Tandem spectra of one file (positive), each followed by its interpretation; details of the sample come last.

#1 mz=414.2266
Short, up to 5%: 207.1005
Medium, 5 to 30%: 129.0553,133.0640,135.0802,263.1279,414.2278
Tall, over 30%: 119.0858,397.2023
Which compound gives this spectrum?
Ion formula C24H32NO5+; adduct and structure open. Estimated probability 0.99. Retention time: 0.8 min.
Peak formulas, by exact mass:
414.2278 C24H32NO5+ precursor
397.2023 C24H29O5+ loss of NH3
263.1279 C15H19O4+
135.0802 C9H11O+
133.0640 C9H9O+
129.0553 C6H9O3+
119.0858 C9H11+

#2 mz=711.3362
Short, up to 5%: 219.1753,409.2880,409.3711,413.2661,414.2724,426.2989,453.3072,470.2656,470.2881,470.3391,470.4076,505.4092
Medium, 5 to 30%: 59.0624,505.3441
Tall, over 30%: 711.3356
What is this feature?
No annotation. Retention time: 3.7 min.

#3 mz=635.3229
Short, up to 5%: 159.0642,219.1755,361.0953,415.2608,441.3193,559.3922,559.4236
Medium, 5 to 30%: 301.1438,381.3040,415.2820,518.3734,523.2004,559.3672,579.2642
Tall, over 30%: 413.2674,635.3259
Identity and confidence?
Unassigned. Retention time: 3.7 min.

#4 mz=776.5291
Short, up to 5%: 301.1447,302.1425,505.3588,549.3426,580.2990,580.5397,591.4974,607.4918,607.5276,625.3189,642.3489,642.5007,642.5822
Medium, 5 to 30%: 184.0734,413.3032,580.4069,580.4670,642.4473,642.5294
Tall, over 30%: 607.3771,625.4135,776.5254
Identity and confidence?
Unknown. Retention time: 5.0 min.

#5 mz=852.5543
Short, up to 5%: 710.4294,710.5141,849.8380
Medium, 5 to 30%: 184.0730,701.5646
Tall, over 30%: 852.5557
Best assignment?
phosphatidylcholine; PC 42:11; C50H78NO8P; [M+H]+. Sum composition; the individual chains are not resolved. Retention time: 5.2 min.
Peak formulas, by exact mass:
852.5557 C50H79NO8P+ precursor
184.0730 C5H15NO4P+

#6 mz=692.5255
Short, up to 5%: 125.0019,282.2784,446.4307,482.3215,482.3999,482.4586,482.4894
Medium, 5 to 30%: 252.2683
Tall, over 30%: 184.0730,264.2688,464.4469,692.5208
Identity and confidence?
Level 3: PC 29:0 | C37H74NO8P | [M+H]+. Retention time: 5.5 min.
Peak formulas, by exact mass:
692.5208 C37H75NO8P+ precursor
482.4586 C30H60NO3+
464.4469 C30H58NO2+
282.2784 C18H36NO+
264.2688 C18H34N+
252.2683 C17H34N+
184.0730 C5H15NO4P+

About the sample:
Species: Mus musculus
Sex: female
Material: retinal tissue
Time: 1 year old
Method: QTOF positive mode
Title: Metabolomics Workbench ST000681 - GNPS - Retinal tissue knockout to study efflux of cholesterol (AGCA1/G1 double KO - TY and LysM cre)
